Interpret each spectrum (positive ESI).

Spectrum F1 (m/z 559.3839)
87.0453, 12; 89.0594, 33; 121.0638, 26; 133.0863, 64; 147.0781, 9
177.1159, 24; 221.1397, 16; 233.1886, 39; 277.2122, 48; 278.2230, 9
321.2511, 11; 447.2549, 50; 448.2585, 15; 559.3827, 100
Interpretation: Ion C30H55O9+, likely [M+H]+ of C30H54O9; structure open. Estimated probability 0.93. Retention time: 7.6 min.
Possible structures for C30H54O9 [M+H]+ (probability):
- Anapoe-X-114, CC(C)(C)CC(C)(C)c1ccc(OCCOCCOCCOCCOCCOCCOCCOCCO)cc1, p=46%
- not listed, p=54%
Peak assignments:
- 89.0594 C4H9O2+
- 121.0638 C8H9O+
- 133.0863 C6H13O3+
- 221.1397 C10H21O5+
- 233.1886 C16H25O+
- 447.2549 C22H39O9+
- 559.3827 C30H55O9+ precursor

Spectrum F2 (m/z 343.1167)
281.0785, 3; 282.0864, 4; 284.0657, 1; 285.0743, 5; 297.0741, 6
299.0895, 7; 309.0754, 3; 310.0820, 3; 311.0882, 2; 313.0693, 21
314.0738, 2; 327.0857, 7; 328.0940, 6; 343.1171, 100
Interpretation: Level 2: Scutellarein tetramethyl ether | C19H18O6 | [M+H]+ | COc1ccc(-c2cc(=O)c3c(OC)c(OC)c(OC)cc3o2)cc1. (Phenylpropanoids and polyketides > Flavonoids). Retention time: 5.3 min.
Peak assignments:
- 281.0785 C17H13O4+ (C2H6O2 lost)
- 285.0743 C16H13O5+ (C3H6O lost)
- 297.0741 C17H13O5+ (C2H6O lost)
- 299.0895 C17H15O5+ (C2H4O lost)
- 309.0754 C18H13O5+ (CH6O lost)
- 311.0882 C18H15O5+ (CH4O lost)
- 313.0693 C17H13O6+ (C2H6 lost)
- 327.0857 C18H15O6+ (CH4 lost)
- 343.1171 C19H19O6+ precursor

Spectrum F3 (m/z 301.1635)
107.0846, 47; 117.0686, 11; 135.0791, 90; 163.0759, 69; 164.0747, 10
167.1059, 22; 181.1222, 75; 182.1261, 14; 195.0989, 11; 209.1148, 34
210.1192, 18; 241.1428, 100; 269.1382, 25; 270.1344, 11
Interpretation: Ion C15H25O6+, likely [M+H]+ of C15H24O6; structure open. Estimated probability 0.96. Retention time: 5.7 min.
Peak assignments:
- 107.0846 C8H11+
- 117.0686 C9H9+
- 135.0791 C9H11O+
- 163.0759 C10H11O2+
- 167.1059 C10H15O2+
- 181.1222 C11H17O2+
- 209.1148 C12H17O3+ (C3H8O3 lost)
- 241.1428 C13H21O4+ (C2H4O2 lost)
- 269.1382 C14H21O5+ (CH4O lost)

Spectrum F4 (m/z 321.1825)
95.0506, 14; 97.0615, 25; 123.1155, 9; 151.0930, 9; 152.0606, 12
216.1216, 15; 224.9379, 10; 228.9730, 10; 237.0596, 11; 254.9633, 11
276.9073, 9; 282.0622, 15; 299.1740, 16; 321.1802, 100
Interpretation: Unassigned. Retention time: 7.9 min.

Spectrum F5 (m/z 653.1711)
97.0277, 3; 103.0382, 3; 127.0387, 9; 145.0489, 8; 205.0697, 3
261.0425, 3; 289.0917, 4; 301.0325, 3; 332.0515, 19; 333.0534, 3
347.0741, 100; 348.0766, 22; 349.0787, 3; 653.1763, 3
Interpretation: The ion is C29H33O17+. Estimated probability 1.00. Retention time: 2.9 min.
Peak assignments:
- 127.0387 C6H7O3+
- 145.0489 C6H9O4+
- 289.0917 C12H17O8+
- 347.0741 C17H15O8+
- 653.1763 C29H33O17+ precursor

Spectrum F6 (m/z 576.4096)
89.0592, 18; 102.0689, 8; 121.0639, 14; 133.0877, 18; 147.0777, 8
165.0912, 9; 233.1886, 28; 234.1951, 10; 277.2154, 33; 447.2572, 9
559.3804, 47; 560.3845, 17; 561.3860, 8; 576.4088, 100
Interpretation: The ion is C30H58NO9+. Estimated probability 0.99. Retention time: 7.5 min.
Peak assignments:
- 89.0592 C4H9O2+
- 121.0639 C8H9O+
- 165.0912 C10H13O2+
- 233.1886 C16H25O+
- 277.2154 C18H29O2+
- 447.2572 C22H39O9+
- 559.3804 C30H55O9+ (NH3 lost)
- 576.4088 C30H58NO9+ precursor

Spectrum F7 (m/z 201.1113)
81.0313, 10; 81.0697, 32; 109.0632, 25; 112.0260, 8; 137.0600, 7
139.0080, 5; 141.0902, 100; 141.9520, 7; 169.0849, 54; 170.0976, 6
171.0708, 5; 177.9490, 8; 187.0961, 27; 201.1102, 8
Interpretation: Ion C10H17O4+, likely [M+H]+ of C10H16O4; structure open. Estimated probability 0.96. Retention time: 4.5 min.
Possible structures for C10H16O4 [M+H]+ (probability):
- dimethyl cyclohexanedicarboxylate, COC(=O)C1CCC(C(=O)OC)CC1, p=21%
- dimethyl cyclohexane-1,1-dicarboxylate, COC(=O)C1(C(=O)OC)CCCCC1, p=8%
- dimethyl (1R,2R)-cyclohexane-1,2-dicarboxylate, COC(=O)C1CCCCC1C(=O)OC, p=4%
- dimethyl 3-methylcyclopentane-1,1-dicarboxylate, COC(=O)C1(C(=O)OC)CCC(C)C1, p=4%
- not listed, p=63%
Peak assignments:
- 81.0697 C6H9+
- 109.0632 C7H9O+ (C3H8O3 lost)
- 137.0600 C8H9O2+ (C2H8O2 lost)
- 141.0902 C8H13O2+ (C2H4O2 lost)
- 169.0849 C9H13O3+ (CH4O lost)
- 187.0961 C9H15O4+ (CH2 lost)
- 201.1102 C10H17O4+ precursor

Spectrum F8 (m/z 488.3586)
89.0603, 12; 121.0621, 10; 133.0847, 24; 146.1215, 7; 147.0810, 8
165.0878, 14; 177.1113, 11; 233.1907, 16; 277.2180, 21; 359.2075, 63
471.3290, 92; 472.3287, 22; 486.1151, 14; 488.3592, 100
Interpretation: The ion is C26H50NO7+. Estimated probability 0.99. Retention time: 9.2 min.
Peak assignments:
- 147.0810 C10H11O+
- 233.1907 C16H25O+
- 359.2075 C18H31O7+
- 471.3290 C26H47O7+ (NH3 lost)
- 472.3287 C25H46NO7+ (CH4 lost)
- 488.3592 C26H50NO7+ precursor

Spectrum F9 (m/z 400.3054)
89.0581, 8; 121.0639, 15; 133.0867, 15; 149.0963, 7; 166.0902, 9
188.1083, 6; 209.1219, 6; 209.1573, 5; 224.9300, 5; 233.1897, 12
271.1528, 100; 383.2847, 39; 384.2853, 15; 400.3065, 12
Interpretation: The ion is C22H42NO5+. Estimated probability 0.97. Retention time: 7.8 min.
Peak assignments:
- 121.0639 C8H9O+
- 149.0963 C10H13O+
- 271.1528 C14H23O5+
- 400.3065 C22H42NO5+ precursor

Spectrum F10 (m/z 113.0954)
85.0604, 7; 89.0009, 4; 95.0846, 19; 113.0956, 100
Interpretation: Ion C7H13O+, likely [M+H]+ of C7H12O; structure open. Estimated probability 0.90. Retention time: 6.2 min.
Possible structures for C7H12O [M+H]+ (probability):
- 2-methylcyclohexanone, CC1CCCCC1=O, p=34%
- 7-methyl-1-oxaspiro[3.3]heptane, CC1CCC12CCO2, p=6%
- 5-Methyl-5-hexen-2-one, C=C(C)CCC(C)=O, p=6%
- 2-Hepten-4-one, CC=CC(=O)CCC, p=3%
- not listed, p=51%
Peak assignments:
- 95.0846 C7H11+ (H2O lost)
- 113.0956 C7H13O+ precursor

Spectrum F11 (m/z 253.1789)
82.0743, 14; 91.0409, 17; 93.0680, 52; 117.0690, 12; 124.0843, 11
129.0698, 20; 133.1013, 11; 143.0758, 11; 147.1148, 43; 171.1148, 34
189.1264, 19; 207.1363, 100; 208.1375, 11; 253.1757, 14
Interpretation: The ion is C15H25O3+. Estimated probability 0.91. Retention time: 7.1 min.
Peak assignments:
- 93.0680 C7H9+
- 117.0690 C9H9+
- 129.0698 C10H9+
- 133.1013 C10H13+
- 147.1148 C11H15+
- 171.1148 C13H15+ (C2H10O3 lost)
- 189.1264 C13H17O+ (C2H8O2 lost)
- 207.1363 C13H19O2+ (C2H6O lost)

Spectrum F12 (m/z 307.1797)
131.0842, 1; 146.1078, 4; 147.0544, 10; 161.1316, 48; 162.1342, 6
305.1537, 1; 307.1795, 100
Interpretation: [M+H]+ of Fenazaquin (C20H22N2O); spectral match. CC(C)(C)c1ccc(CCOc2ncnc3ccccc23)cc1. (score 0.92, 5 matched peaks). Retention time: 8.3 min.
Peak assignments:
- 131.0842 C10H11+
- 147.0544 C8H7N2O+ (piece *Oc1ncnc2ccccc12)
- 161.1316 C12H17+ (piece *CCc1ccc(C(C)(C)C)cc1)
- 307.1795 C20H23N2O+ precursor

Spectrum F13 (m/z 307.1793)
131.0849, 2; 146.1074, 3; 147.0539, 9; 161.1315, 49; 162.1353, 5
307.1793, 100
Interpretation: Neutral formula C20H22N2O ([M+H]+); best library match Fenazaquin, SMILES CC(C)(C)c1ccc(CCOc2ncnc3ccccc23)cc1. Compound class: Organoheterocyclic compounds / Diazanaphthalenes. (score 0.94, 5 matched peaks). Retention time: 8.2 min.
Peak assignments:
- 131.0849 C10H11+
- 147.0539 C8H7N2O+ (piece *Oc1ncnc2ccccc12)
- 161.1315 C12H17+ (piece *CCc1ccc(C(C)(C)C)cc1)
- 307.1793 C20H23N2O+ precursor

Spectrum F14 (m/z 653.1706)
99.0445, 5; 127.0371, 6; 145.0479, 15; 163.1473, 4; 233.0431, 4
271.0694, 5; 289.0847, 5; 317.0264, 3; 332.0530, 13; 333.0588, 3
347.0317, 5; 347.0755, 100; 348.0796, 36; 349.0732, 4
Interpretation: The ion is C29H33O17+. Estimated probability 1.00. Retention time: 3.0 min.
Peak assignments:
- 99.0445 C5H7O2+
- 127.0371 C6H7O3+
- 145.0479 C6H9O4+
- 163.1473 C12H19+
- 233.0431 C12H9O5+
- 289.0847 C19H13O3+
- 347.0755 C17H15O8+

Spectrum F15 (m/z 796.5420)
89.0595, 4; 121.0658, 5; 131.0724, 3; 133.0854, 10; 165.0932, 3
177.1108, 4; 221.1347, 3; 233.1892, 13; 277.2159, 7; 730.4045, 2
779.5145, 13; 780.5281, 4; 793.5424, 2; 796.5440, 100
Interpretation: The ion is C40H78NO14+. Estimated probability 0.96. Retention time: 7.6 min.
Peak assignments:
- 89.0595 C4H9O2+
- 121.0658 C8H9O+
- 133.0854 C6H13O3+
- 177.1108 C8H17O4+
- 233.1892 C16H25O+
- 277.2159 C18H29O2+
- 779.5145 C40H75O14+ (NH3 lost)
- 796.5440 C40H78NO14+ precursor

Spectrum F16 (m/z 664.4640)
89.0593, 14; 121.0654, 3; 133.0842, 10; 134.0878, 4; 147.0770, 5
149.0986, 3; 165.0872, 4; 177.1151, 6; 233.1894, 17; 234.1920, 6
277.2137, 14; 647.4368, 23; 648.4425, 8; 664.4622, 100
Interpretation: The ion is C34H66NO11+. Likely class: Benzene and substituted derivatives. Estimated probability 0.99. Retention time: 9.2 min.
Peak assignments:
- 89.0593 C4H9O2+
- 121.0654 C8H9O+
- 133.0842 C6H13O3+
- 233.1894 C16H25O+
- 277.2137 C18H29O2+
- 647.4368 C34H63O11+ (NH3 lost)
- 664.4622 C34H66NO11+ precursor

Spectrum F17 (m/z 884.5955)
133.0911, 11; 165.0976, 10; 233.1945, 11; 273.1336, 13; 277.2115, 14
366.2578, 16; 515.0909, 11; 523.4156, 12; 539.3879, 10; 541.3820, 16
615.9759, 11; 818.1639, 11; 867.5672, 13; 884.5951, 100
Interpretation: No annotation. Retention time: 8.5 min.

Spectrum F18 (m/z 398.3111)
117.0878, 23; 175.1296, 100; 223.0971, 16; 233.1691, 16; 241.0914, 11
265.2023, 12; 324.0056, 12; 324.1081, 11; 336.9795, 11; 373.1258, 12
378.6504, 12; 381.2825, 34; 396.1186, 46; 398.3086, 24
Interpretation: Not annotated. Retention time: 4.5 min.

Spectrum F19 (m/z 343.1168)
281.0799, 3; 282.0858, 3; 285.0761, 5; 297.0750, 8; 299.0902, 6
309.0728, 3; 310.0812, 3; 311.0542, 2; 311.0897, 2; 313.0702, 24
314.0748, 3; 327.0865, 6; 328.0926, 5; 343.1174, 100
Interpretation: [M+H]+ of Scutellarein tetramethyl ether (C19H18O6); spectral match. COc1ccc(-c2cc(=O)c3c(OC)c(OC)c(OC)cc3o2)cc1 Isomers are not excluded. Retention time: 5.3 min.
Peak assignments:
- 281.0799 C17H13O4+ (C2H6O2 lost)
- 285.0761 C16H13O5+ (C3H6O lost)
- 297.0750 C17H13O5+ (C2H6O lost)
- 299.0902 C17H15O5+ (C2H4O lost)
- 309.0728 C18H13O5+ (CH6O lost)
- 311.0897 C18H15O5+ (CH4O lost)
- 313.0702 C17H13O6+ (C2H6 lost)
- 327.0865 C18H15O6+ (CH4 lost)
- 343.1174 C19H19O6+ precursor

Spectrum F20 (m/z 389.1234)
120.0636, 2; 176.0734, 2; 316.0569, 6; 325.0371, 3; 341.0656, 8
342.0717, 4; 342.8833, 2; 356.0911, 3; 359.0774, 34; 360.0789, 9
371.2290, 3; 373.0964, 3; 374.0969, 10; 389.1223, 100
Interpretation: 5-Demethylnobiletin, COc1ccc(-c2cc(=O)c3c(O)c(OC)c(OC)c(OC)c3o2)cc1OC or a close isomer (C20H20O8, [M+H]+). Estimated probability 0.94. Retention time: 6.0 min.
Possible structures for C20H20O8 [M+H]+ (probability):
- 5-Demethylnobiletin, COc1ccc(-c2cc(=O)c3c(O)c(OC)c(OC)c(OC)c3o2)cc1OC, p=41%
- UNII-8YB4C23QVN, COc1ccc(-c2cc(=O)c3c(OC)c(OC)c(O)c(OC)c3o2)cc1OC, p=7%
- not listed, p=52%
Peak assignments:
- 341.0656 C18H13O7+ (C2H8O lost)
- 359.0774 C18H15O8+ (C2H6 lost)
- 389.1223 C20H21O8+ precursor

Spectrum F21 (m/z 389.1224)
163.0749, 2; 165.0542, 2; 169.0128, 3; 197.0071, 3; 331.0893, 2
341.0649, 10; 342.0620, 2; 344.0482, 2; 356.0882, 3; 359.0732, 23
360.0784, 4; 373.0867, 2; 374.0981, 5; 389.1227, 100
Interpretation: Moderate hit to 5-Demethylnobiletin, COc1ccc(-c2cc(=O)c3c(O)c(OC)c(OC)c(OC)c3o2)cc1OC; C20H20O8 as [M+H]+. The formula is firmer than the structure. Belongs to Phenylpropanoids and polyketides / Flavonoids. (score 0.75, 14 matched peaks). Retention time: 6.0 min.
Peak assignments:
- 163.0749 C10H11O2+
- 165.0542 C9H9O3+
- 169.0128 C7H5O5+
- 197.0071 C8H5O6+
- 341.0649 C18H13O7+ (C2H8O lost)
- 359.0732 C18H15O8+ (C2H6 lost)
- 389.1227 C20H21O8+ precursor

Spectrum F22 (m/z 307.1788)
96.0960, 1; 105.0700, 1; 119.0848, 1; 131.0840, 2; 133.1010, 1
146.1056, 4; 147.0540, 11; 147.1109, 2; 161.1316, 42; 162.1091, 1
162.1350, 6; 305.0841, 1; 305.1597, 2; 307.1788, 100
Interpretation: Putatively Fenazaquin (C20H22N2O, [M+H]+): CC(C)(C)c1ccc(CCOc2ncnc3ccccc23)cc1. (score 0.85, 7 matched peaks). Retention time: 8.2 min.
Peak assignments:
- 105.0700 C8H9+
- 119.0848 C9H11+
- 131.0840 C10H11+
- 133.1010 C10H13+ (piece *c1ccc(C(C)(C)C)cc1)
- 147.0540 C8H7N2O+ (piece *Oc1ncnc2ccccc12)
- 161.1316 C12H17+ (piece *CCc1ccc(C(C)(C)C)cc1)
- 307.1788 C20H23N2O+ precursor

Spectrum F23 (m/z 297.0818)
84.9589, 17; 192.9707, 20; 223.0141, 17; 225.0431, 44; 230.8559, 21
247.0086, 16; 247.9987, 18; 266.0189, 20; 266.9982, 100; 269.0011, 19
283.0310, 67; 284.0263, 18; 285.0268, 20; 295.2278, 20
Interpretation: No annotation. Retention time: 6.5 min.

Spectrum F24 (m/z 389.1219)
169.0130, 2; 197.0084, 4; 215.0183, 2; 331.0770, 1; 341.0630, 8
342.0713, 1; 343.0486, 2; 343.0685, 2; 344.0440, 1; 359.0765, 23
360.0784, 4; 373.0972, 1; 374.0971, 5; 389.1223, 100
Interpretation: Level 3: C20H20O8 | [M+H]+ | 5-Demethylnobiletin or isomer | COc1ccc(-c2cc(=O)c3c(O)c(OC)c(OC)c(OC)c3o2)cc1OC. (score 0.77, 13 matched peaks). Retention time: 6.0 min.
Peak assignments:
- 169.0130 C7H5O5+
- 197.0084 C8H5O6+
- 215.0183 C8H7O7+
- 331.0770 C17H15O7+ (C3H6O lost)
- 341.0630 C18H13O7+ (C2H8O lost)
- 359.0765 C18H15O8+ (C2H6 lost)
- 389.1223 C20H21O8+ precursor

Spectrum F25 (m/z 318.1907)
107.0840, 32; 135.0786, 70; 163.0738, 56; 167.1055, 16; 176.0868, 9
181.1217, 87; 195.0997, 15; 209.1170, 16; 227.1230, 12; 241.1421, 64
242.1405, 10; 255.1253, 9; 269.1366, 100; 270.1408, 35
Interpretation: Ion C15H28NO6+, likely [M+NH4]+ of C15H24O6; structure open. Estimated probability 0.93. Retention time: 5.6 min.
Peak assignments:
- 107.0840 C8H11+
- 135.0786 C9H11O+
- 163.0738 C10H11O2+
- 167.1055 C10H15O2+
- 181.1217 C11H17O2+
- 209.1170 C12H17O3+
- 241.1421 C13H21O4+ (C2H7NO2 lost)
- 269.1366 C14H21O5+ (CH7NO lost)

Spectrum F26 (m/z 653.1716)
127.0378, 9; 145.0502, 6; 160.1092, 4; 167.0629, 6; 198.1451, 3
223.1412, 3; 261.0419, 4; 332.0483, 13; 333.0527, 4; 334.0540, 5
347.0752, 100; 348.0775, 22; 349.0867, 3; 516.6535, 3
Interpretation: Ion C29H33O17+, likely [M+H]+ of C29H32O17; structure open. Estimated probability 0.94. Retention time: 2.9 min.
Possible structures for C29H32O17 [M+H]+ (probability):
- COc1cc(-c2oc3c(OC)c(O)cc(O)c3c(=O)c2OC2OC(COC(=O)CC(C)(O)CC(=O)O)C(O)C(O)C2O)ccc1O, p=29%
- COc1cc(-c2oc3cc(O)c(OC)c(O)c3c(=O)c2OC2OC(COC(=O)CC(C)(O)CC(=O)O)C(O)C(O)C2O)ccc1O (in silico), p=7%
- not listed, p=64%
Peak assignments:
- 127.0378 C6H7O3+
- 145.0502 C6H9O4+
- 347.0752 C17H15O8+

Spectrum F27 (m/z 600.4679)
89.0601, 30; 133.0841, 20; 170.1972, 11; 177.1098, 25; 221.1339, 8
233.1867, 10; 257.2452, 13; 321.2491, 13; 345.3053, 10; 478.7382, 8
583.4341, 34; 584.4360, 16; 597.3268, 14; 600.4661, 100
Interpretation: The ion is C30H66NO10+. Likely class: Organooxygen compounds. Estimated probability 1.00. Retention time: 8.4 min.
Peak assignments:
- 89.0601 C4H9O2+
- 133.0841 C6H13O3+
- 177.1098 C8H17O4+
- 257.2452 C16H33O2+
- 583.4341 C30H63O10+ (NH3 lost)
- 600.4661 C30H66NO10+ precursor

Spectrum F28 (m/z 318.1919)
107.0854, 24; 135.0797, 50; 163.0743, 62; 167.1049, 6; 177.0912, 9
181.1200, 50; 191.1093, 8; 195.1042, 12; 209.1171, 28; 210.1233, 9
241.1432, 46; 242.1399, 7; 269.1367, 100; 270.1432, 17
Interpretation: Ion C15H28NO6+, likely [M+NH4]+ of C15H24O6; structure open. Estimated probability 0.95. Retention time: 5.7 min.
Peak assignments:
- 107.0854 C8H11+
- 135.0797 C9H11O+
- 163.0743 C10H11O2+
- 167.1049 C10H15O2+
- 181.1200 C11H17O2+
- 209.1171 C12H17O3+
- 241.1432 C13H21O4+ (C2H7NO2 lost)
- 242.1399 C12H20NO4+ (C3H8O2 lost)
- 269.1367 C14H21O5+ (CH7NO lost)

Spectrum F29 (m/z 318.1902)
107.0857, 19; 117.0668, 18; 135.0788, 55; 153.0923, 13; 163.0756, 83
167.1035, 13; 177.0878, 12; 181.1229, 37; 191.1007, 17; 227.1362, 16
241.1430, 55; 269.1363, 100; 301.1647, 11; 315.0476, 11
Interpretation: Ion C15H28NO6+, likely [M+NH4]+ of C15H24O6; structure open. Estimated probability 0.91. Retention time: 5.7 min.
Peak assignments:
- 107.0857 C8H11+
- 135.0788 C9H11O+
- 163.0756 C10H11O2+
- 181.1229 C11H17O2+
- 241.1430 C13H21O4+ (C2H7NO2 lost)
- 269.1363 C14H21O5+ (CH7NO lost)
- 301.1647 C15H25O6+ (NH3 lost)

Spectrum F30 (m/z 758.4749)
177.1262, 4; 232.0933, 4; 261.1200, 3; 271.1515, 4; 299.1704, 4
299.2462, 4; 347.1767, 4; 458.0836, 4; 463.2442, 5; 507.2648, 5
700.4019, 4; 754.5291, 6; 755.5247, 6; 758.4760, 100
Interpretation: Unassigned. Retention time: 8.4 min.

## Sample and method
Sample origin: Citrus sinensis
Acquired on: maXis 4G
Material: leaf
Extract: ethanol (100%)
Project: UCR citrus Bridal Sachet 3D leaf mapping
